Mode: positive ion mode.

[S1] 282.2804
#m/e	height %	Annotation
100.0761	61.7	C5H10NO+ (loss of C13H26)
107.0845	38.2	C8H11+ (loss of C10H25NO)
109.1022	49.9
111.0804	100.0	C7H11O+ (loss of C11H25N)
114.0890	15.6
121.1000	31.9	C9H13+ (loss of C9H23NO)
123.1148	31.8
125.0930	13.3
128.1044	16.1
135.1175	24.5	C10H15+ (loss of C8H21NO)
142.1219	28.9	C8H16NO+ (loss of C10H20)
149.1284	21.0
151.1470	26.4	C11H19+ (loss of C7H17NO)
170.1546	20.9	C10H20NO+ (loss of C8H16)
Result: The ion is C18H36NO+. May be an in-source fragment. Confidence 1.00. RT = 314 s

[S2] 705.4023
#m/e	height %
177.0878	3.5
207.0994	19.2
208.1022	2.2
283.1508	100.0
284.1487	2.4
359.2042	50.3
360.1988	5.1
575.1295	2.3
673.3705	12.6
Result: No annotation. RT = 221 s

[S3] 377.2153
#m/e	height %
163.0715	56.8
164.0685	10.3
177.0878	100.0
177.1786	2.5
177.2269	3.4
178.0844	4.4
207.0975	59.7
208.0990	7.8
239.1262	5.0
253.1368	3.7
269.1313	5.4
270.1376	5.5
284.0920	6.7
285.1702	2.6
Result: Level 3: C14H28N6O6 | [M+H]+ | COCN(CO)c1nc(N(COC)COC)nc(N(COC)COC)n1 or isomer. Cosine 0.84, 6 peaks. RT = 147 s

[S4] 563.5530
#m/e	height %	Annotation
100.0740	6.8
111.0779	3.6
112.0819	6.1
125.1321	5.9	C9H17+
151.1464	6.8
156.0910	9.2
163.1472	18.3	C12H19+
247.2430	16.3	C18H31+
265.2522	11.4	C18H33O+
282.2107	4.6
282.2791	100.0	C18H36NO+
282.8892	3.1
283.2810	34.7
283.3293	3.6
Result: The ion is C36H71N2O2+. Confidence 1.00. RT = 314 s

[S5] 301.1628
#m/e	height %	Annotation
163.0453	7.7
163.0727	100.0	C6H7N6+ (loss of C5H14O4)
163.2108	3.1
165.0877	12.7
177.0874	13.9	C6H13N2O4+ (loss of C5H8N4)
178.0894	4.5
195.1013	2.6
209.1154	4.9
239.1182	2.9
Result: Likely formula C11H20N6O4 ([M+H]+, ion C11H21N6O4+). Confidence 0.92. RT = 125 s.
Chance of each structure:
COCNc1nc(N(CO)COC)nc(N(CO)COC)n1 as [M+H-H2O]+, p=18%
COCNc1nc(NC(C)=O)nc(N(COC)COC)n1 as [M+H]+, p=7%
COCN(CO)c1nc(NCO)nc(N(COC)COC)n1 as [M+H-H2O]+, p=6%
COCNc1nc(N(C)COC)nc(N(C=O)COC)n1 as [M+H]+, p=4%
something else, p=65%

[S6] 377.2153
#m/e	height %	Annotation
163.0713	54.8
163.1174	2.1
163.1976	2.1
177.0611	7.8
177.0889	73.5	C7H9N6+
207.0573	7.8
207.0982	100.0
207.1620	3.2
208.0942	5.8
239.1239	4.2	C8H19N2O6+ (loss of C6H10N4)
253.1329	9.0
269.1348	11.2	C12H19N3O4+•
Result: [M+H]+ of C14H28N6O6; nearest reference COCN(CO)c1nc(N(COC)COC)nc(N(COC)COC)n1, or a close isomer. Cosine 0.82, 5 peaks. RT = 146 s

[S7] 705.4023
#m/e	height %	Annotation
206.1308	5.0	C8H17FN3O2+
207.0943	12.6	C8H13F2N2O2+
283.1506	100.0
283.1864	12.1
283.2227	3.2
359.1521	12.0
359.2027	79.4	C20H25F2N4+
360.8292	2.4
673.3776	35.7
673.6349	4.5
674.8475	3.9
Result: Ion C44H51F2N4O2+; neutral C44H50F2N4O2, RDBE 21; structure open. RT = 223 s

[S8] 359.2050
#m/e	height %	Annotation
177.0901	90.7
177.7879	3.0
178.0849	9.1	C10H12NO2+ (loss of C4H15N5O3)
206.8759	2.7
206.9775	4.2
207.1007	100.0
207.7978	6.1
208.1028	25.4
253.1463	23.4
281.8777	7.1
281.8967	2.8
283.1528	33.2
283.2958	3.0
284.1570	11.8
Result: The ion is C14H27N6O5+. Class: Organonitrogen compounds. Confidence 0.97. RT = 162 s.
Chance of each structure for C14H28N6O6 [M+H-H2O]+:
COCN(CO)c1nc(N(COC)COC)nc(N(COC)COC)n1, p=30%
something else, p=70%

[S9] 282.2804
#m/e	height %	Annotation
100.0741	59.5
101.0806	43.4
109.0996	35.5
111.0804	100.0	C7H11O+ (loss of C11H25N)
111.1165	82.3	C8H15+ (loss of C10H21NO)
114.0922	36.0	C6H12NO+ (loss of C12H24)
121.1020	63.4	C9H13+ (loss of C9H23NO)
125.0963	51.5	C8H13O+ (loss of C10H23N)
128.1074	40.4	C7H14NO+ (loss of C11H22)
129.1105	27.3
135.1187	43.4
149.1316	49.3	C11H17+ (loss of C7H19NO)
163.1487	26.6
199.2055	37.7	C13H27O+ (loss of C5H9N)
Result: The ion is C18H36NO+. May be an in-source fragment. Confidence 1.00. RT = 315 s

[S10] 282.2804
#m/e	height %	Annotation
111.0807	4.3	C7H11O+ (loss of C11H25N)
111.1175	9.1	C8H15+ (loss of C10H21NO)
114.0903	4.7	C6H12NO+ (loss of C12H24)
125.0975	3.9
125.1307	6.6
135.1137	3.2
163.1460	10.6
165.1659	3.4
170.1520	4.4
240.2303	2.9	C15H30NO+ (loss of C3H6)
247.2429	12.5	C18H31+ (loss of H2O + NH3)
265.2534	17.6	C18H33O+ (loss of NH3)
266.2516	3.1
282.2806	100.0	C18H36NO+ (precursor)
Result: The ion is C18H36NO+. Class: Fatty Acyls. May be an in-source fragment. Confidence 0.99. RT = 315 s

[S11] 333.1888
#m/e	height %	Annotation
163.0712	49.4
164.0567	3.0
177.0885	4.1	C7H9N6+ (loss of C5H16O5)
195.0984	26.0	C6H15N2O5+ (loss of C6H10N4)
207.1006	5.9
209.1154	2.3
225.0779	4.5
225.1101	100.0	C10H15N3O3+•
225.1821	2.3
226.1147	6.7
239.0771	2.4
239.1239	19.4	C9H15N6O2+ (loss of C3H10O3)
240.1330	2.3
301.1617	15.3	C11H21N6O4+ (loss of CH4O)
Result: Likely formula C12H24N6O5 ([M+H]+, ion C12H25N6O5+). Confidence 0.95. RT = 126 s.
Chance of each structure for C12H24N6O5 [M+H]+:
COCN(COC)c1nc(NCO)nc(N(COC)COC)n1, p=47%
COCNc1nc(N(CO)COC)nc(N(COC)COC)n1, p=30%
something else, p=23%

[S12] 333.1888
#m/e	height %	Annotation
163.0343	2.4
163.0723	66.3	C6H7N6+ (loss of C6H18O5)
165.0828	3.7
177.0875	6.0
195.0971	15.9	C6H15N2O5+ (loss of C6H10N4)
207.0987	7.0	C7H15N2O5+ (loss of C5H10N4)
208.1038	4.0	C5H14N5O4+ (loss of C7H11NO)
225.1097	100.0	C10H15N3O3+•
225.1840	2.1
226.1111	4.1
239.1249	18.3	C9H15N6O2+ (loss of C3H10O3)
301.1618	18.6	C11H21N6O4+ (loss of CH4O)
Result: Likely formula C12H24N6O5 ([M+H]+, ion C12H25N6O5+). Confidence 0.96. RT = 125 s.
Chance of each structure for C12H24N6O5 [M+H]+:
COCN(COC)c1nc(NCO)nc(N(COC)COC)n1, p=47%
COCNc1nc(N(CO)COC)nc(N(COC)COC)n1, p=30%
something else, p=23%

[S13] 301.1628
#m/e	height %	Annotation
163.0729	100.0	C6H7N6+ (loss of C5H14O4)
165.0901	11.9
177.0865	10.6	C6H13N2O4+ (loss of C5H8N4)
195.0969	3.5
Result: Likely formula C11H20N6O4 ([M+H]+, ion C11H21N6O4+). Confidence 0.93. RT = 126 s.
Chance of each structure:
COCNc1nc(N(CO)COC)nc(N(CO)COC)n1 as [M+H-H2O]+, p=18%
COCNc1nc(NC(C)=O)nc(N(COC)COC)n1 as [M+H]+, p=7%
COCN(CO)c1nc(NCO)nc(N(COC)COC)n1 as [M+H-H2O]+, p=6%
COCNc1nc(N(C)COC)nc(N(C=O)COC)n1 as [M+H]+, p=4%
something else, p=65%

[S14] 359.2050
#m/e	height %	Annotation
116.0558	2.1
177.0881	63.9	C7H9N6+ (loss of C7H18O5)
177.1292	2.5
178.0896	2.9
206.0110	2.2
207.0984	100.0	C7H15N2O5+ (loss of C7H12N4)
207.2068	2.4
208.1003	19.7
253.1420	11.9
283.1537	29.4	C13H21N3O4+•
283.1829	5.9
336.3399	2.1
Result: The ion is C14H27N6O5+. Class: Organonitrogen compounds. Confidence 0.97. RT = 161 s.
Chance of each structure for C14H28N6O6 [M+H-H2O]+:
COCN(CO)c1nc(N(COC)COC)nc(N(COC)COC)n1, p=30%
something else, p=70%

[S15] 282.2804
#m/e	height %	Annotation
100.0762	54.5	C5H10NO+ (loss of C13H26)
109.1004	20.5	C8H13+ (loss of C10H23NO)
111.0792	100.0	C7H11O+ (loss of C11H25N)
111.1180	66.2
114.0911	15.2	C6H12NO+ (loss of C12H24)
121.1006	45.3	C9H13+ (loss of C9H23NO)
125.0956	65.5	C8H13O+ (loss of C10H23N)
135.1230	51.2
137.1338	18.5
149.1312	23.5	C11H17+ (loss of C7H19NO)
153.1291	29.0
181.1902	16.0
265.2470	26.8
282.2784	23.9	C18H36NO+ (precursor)
Result: The ion is C18H36NO+. May be an in-source fragment. Confidence 0.98. RT = 312 s

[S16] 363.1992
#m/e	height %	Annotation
151.0695	6.4
163.0725	100.0	C6H7N6+
163.1263	3.2
177.0976	8.0	C5H13N4O3+ (loss of C8H14N2O3)
195.1005	30.4
196.0898	5.8
207.0937	12.0
209.1105	3.3
225.1089	24.4	C7H17N2O6+ (loss of C6H10N4)
226.1113	5.9
239.1236	7.9	C8H19N2O6+ (loss of C5H8N4)
239.1396	5.2
241.2754	3.9
271.1445	6.4
Result: Likely formula C13H26N6O6 ([M+H]+, ion C13H27N6O6+). Class: Organonitrogen compounds. Confidence 0.90. RT = 136 s.
Chance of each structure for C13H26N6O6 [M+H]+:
COCN(CO)c1nc(N(CO)COC)nc(N(COC)COC)n1, p=47%
COCN(COC)c1nc(N(CO)CO)nc(N(COC)COC)n1, p=21%
COCN(CO)c1nc(N(COC)COC)nc(N(CO)C(C)O)n1, p=3%
something else, p=29%

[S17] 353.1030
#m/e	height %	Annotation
208.1290	4.0
255.0659	11.2	C15H11O4+ (loss of C5H6O2)
255.0890	5.1
293.0832	14.6
294.0541	29.7
307.0905	37.4
311.0915	100.0	C18H15O5+ (loss of C2H2O)
311.7094	9.2
312.0964	27.4
335.0918	77.4	C20H15O5+ (loss of H2O)
335.2942	9.9
335.3260	10.2
335.6957	5.1
336.0976	5.3
Result: Likely formula C20H16O6 ([M+H]+, ion C20H17O6+). Confidence 0.98. RT = 196 s.
Chance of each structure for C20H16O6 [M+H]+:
COc1cccc2c1C(=O)c1c(O)cc3c(c1C2=O)C(=O)CC(C)(O)C3, p=31%
CCC1(O)CC(=O)c2c(cc(O)c3c2C(=O)c2cccc(O)c2C3=O)C1, p=10%
something else, p=59%

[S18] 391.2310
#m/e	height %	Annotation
177.0886	100.0	C7H9N6+
177.1418	2.7
177.1581	2.3
178.0903	7.0
207.0990	97.6	C8H11N6O+ (loss of C7H20O5)
208.1027	8.8
253.1415	5.0
283.1509	17.1	C13H21N3O4+•
Result: Level 2: Hexa(methoxymethyl)melamine | C15H30N6O6 | [M+H]+ | COCN(COC)c1nc(N(COC)COC)nc(N(COC)COC)n1. Class: Organic nitrogen compounds / Organonitrogen compounds. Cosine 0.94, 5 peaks. RT = 164 s

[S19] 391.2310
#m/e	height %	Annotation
172.0245	2.0
177.0862	17.1	C6H13N2O4+
207.0989	88.4	C8H11N6O+ (loss of C7H20O5)
207.1713	2.3
207.2164	2.2
208.0911	2.5
253.1368	2.8
283.1505	100.0	C13H21N3O4+•
283.3082	3.0
284.1572	9.2
329.1956	5.8
359.2056	26.1	C14H27N6O5+ (loss of CH4O)
Result: C15H30N6O6, seen as [M+H]+. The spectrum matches Hexa(methoxymethyl)melamine, COCN(COC)c1nc(N(COC)COC)nc(N(COC)COC)n1 (MSI level 2). Class: Organic nitrogen compounds / Organonitrogen compounds. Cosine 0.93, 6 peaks. RT = 160 s

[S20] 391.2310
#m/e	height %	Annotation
177.0886	30.2	C7H9N6+
207.0988	92.7	C8H11N6O+ (loss of C7H20O5)
208.1014	4.5
253.1399	3.0	C9H21N2O6+ (loss of C6H10N4)
253.1532	2.1
283.1517	100.0	C13H21N3O4+•
284.1566	9.6
329.1889	3.7
359.2055	22.5	C14H27N6O5+ (loss of CH4O)
360.2068	4.2
Result: [M+H]+ of Hexa(methoxymethyl)melamine (C15H30N6O6); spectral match. O(C)CN(COC)c1nc(N(COC)COC)nc(N(COC)COC)n1. Belongs to Organonitrogen compounds. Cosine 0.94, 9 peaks. RT = 164 s

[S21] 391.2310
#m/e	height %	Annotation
177.0888	100.0	C7H9N6+
178.0908	3.8
207.0371	4.0
207.0985	78.8
208.1013	5.4
253.1398	5.8	C9H21N2O6+ (loss of C6H10N4)
283.1501	13.1
Result: Hexa(methoxymethyl)melamine, COCN(COC)c1nc(N(COC)COC)nc(N(COC)COC)n1; C15H30N6O6, [M+H]+. No standard was run. Class: Organonitrogen compounds. Confidence 0.93. RT = 163 s.
Chance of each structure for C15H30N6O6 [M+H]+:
Hexa(methoxymethyl)melamine, COCN(COC)c1nc(N(COC)COC)nc(N(COC)COC)n1, p=93%
something else, p=7%

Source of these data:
Organism: Salinispora vitiensis
MS platform: 6520 Quadrupole Time-of-Flight LC/MS
Sample: setting: isolation site: Fiji; time: day 7; medium: A1 medium; strain: CNS_801; extract: ethyl acetate
Title: Salinispora chemotyping project
MassIVE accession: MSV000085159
